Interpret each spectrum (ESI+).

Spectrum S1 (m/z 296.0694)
65.039, 1.71 <C5H5+>
92.049, 1.39 <C6H6N+>
93.034, 2.06 <C6H5O+>
99.055, 1.37 <C4H7N2O+ (piece *Nc1cc(C)on1)>
108.046, 4.86
134.059, 13.67 <C8H8NO+ (piece *c1ccc(NC(C)=O)cc1)>
136.074, 5.19
146.069, 2.62
147.081, 1.88 <C10H11O+ (loss of C2H3N3O3S)>
149.025, 2.07
156.008, 1.33
160.087, 3.87 <C9H10N3+ (loss of C3H4O4S)>
176.027, 1.62 <C8H6N3S+ (loss of C4H8O4)>
188.080, 5.49
190.097, 2.04 <C10H12N3O+ (loss of C2H2O3S)>
194.038, 3.81 <C8H8N3OS+ (loss of C4H6O3)>
198.020, 11.40
230.093, 1.70 <C12H12N3O2+ (loss of H2O2S)>
236.051, 4.49
254.065, 1.46
279.127, 4.19
296.069, 100.00 <C12H14N3O4S+ precursor>
Annotation: [M+H]+ of C12H13N3O4S: Acetyl-sulfamethoxazole, CC(=O)Nc1ccc(S(=O)(=O)Nc2cc(C)on2)cc1. Likely class: Benzene and substituted derivatives. Observed at 21 s.
Ranked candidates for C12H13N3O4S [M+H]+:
  Acetyl-sulfamethoxazole, CC(=O)Nc1ccc(S(=O)(=O)Nc2cc(C)on2)cc1 0.95
  none of these 0.05

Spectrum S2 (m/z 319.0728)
80.948, 1.78
93.033, 1.01
111.000, 4.09 <C6H4Cl+ (piece *c1ccc(Cl)cc1)>
121.027, 18.70
138.994, 44.68 <C7H4ClO+ (piece *C(=O)c1ccc(Cl)cc1)>
203.051, 7.17
228.102, 1.30
233.036, 100.00 <C13H10ClO2+ (piece *Oc1ccc(C(=O)c2ccc(Cl)cc2)cc1)>
236.879, 1.48
241.099, 1.28
255.115, 1.56
256.097, 3.31
283.106, 1.03
301.123, 2.56
302.103, 3.01
319.073, 59.67 <C17H16ClO4+ precursor>
Annotation: [M+H]+ of C17H15ClO4: Fenofibric acid, CC(C)(Oc1ccc(C(=O)c2ccc(Cl)cc2)cc1)C(=O)O. Likely class: Benzene and substituted derivatives. Observed at 21 s.
Ranked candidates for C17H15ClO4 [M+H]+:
  Fenofibric acid, CC(C)(Oc1ccc(C(=O)c2ccc(Cl)cc2)cc1)C(=O)O 0.96
  none of these 0.04

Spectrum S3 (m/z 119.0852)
50.017, 2.56
51.026, 2.94
53.044, 1.76
55.058, 0.85
59.048, 0.53
59.062, 1.15
59.071, 0.53
60.047, 0.80
63.022, 1.10
65.040, 11.22
77.040, 14.97
78.048, 5.18
78.091, 0.81
79.055, 3.25 <C6H7+ (loss of C3H4)>
91.055, 37.26 <C7H7+ (loss of C2H4)>
93.072, 2.44
102.089, 2.10
103.054, 11.26 <C8H7+ (loss of CH4)>
104.063, 7.07 <C8H8+•>
115.053, 5.28
117.070, 8.54
119.087, 100.00 <C9H11+ precursor>
Annotation: The ion is C9H11+. Likely class: Benzene and substituted derivatives. Observed at 41 s.

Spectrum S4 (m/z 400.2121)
83.050, 5.51 <C5H7O+>
88.076, 18.47
88.113, 24.39
105.070, 4.63 <C8H9+>
119.087, 15.81 <C9H11+>
120.090, 4.59
131.087, 2.24
133.064, 86.43
144.089, 2.35
145.100, 4.32 <C11H13+>
157.101, 11.57 <C12H13+>
159.116, 29.98 <C12H15+>
169.104, 11.46
187.112, 39.67 <C13H15O+>
233.116, 100.00 <C14H17O3+ (loss of C9H13NO2)>
249.108, 4.11
300.157, 2.82
337.180, 18.19 <C22H25O3+ (loss of CH5NO2)>
340.161, 2.40
382.231, 3.82
383.186, 31.49 <C23H27O5+ (loss of NH3)>
400.214, 66.11 <C23H30NO5+ precursor>
Annotation: The ion is C23H30NO5+. Observed at 63 s.

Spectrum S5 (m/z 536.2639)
88.112, 5.93 <C5H14N+>
105.071, 18.59 <C8H9+>
133.064, 9.19 <C9H9O+>
237.142, 2.99
243.022, 3.10
279.119, 7.60
281.048, 4.50
337.027, 5.94
393.089, 35.33
399.177, 14.71
405.299, 2.80
407.314, 4.82
413.154, 3.64
449.151, 31.42
449.193, 4.64
465.376, 2.63
483.386, 5.31
501.391, 16.71
519.236, 100.00 <C26H42NaO5P2+ (loss of NH3)>
519.393, 5.39
519.404, 5.90
536.263, 69.38 <C26H45NNaO5P2+ precursor>
Annotation: Ion C26H45NNaO5P2+; neutral C26H45NO5P2, RDBE 6; structure open. Observed at 70 s.

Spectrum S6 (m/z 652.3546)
88.074, 9.75
88.113, 100.00 <C5H14N+>
100.114, 3.12
100.120, 6.23
565.243, 14.82 <C31H30FN8O2+ (loss of C5H13N)>
592.219, 10.11
608.175, 5.12
635.313, 10.47
Annotation: Level 4: C36H42FN9O2 | [M+H]+. Observed at 206 s.

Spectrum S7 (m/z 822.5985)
184.073, 14.38 <C5H15NO4P+>
185.079, 0.73
551.358, 0.57
645.465, 0.73 <C39H66O5P+ (loss of C8H19NO3)>
681.501, 0.94
721.557, 0.58
734.552, 0.51
735.566, 1.09 <C44H80O6P+ (loss of C3H5NO2)>
739.577, 0.88
740.558, 1.59 <C42H79NO7P+ (loss of C5H6O)>
763.483, 0.67
763.511, 0.82
764.559, 13.76 <C44H79NO7P+ (loss of C3H6O)>
769.485, 1.00
806.567, 5.30 <C46H81NO8P+ (loss of CH4)>
815.555, 1.49
815.582, 0.55
816.551, 0.77
816.606, 0.50
822.597, 100.00 <C47H85NO8P+ precursor>
Annotation: Formula only (level 4): ion C47H85NO8P+; adduct uncertain. Observed at 367 s.

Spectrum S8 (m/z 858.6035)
184.073, 14.99 <C5H15NO4P+>
758.569, 7.85
759.573, 10.18
785.589, 3.34
841.500, 0.93
858.599, 100.00 <C50H85NO8P+ precursor>
Annotation: PC 42:8, C50H84NO8P, [M+H]+; phosphatidylcholine by its class-specific fragments. Observed at 382 s.

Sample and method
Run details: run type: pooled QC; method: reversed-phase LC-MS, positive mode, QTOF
Study: Metabolomics Workbench ST000763 - GNPS - Untargeted metabolomics and lipidomics of scleroderma PAH discovery cohort
Accession: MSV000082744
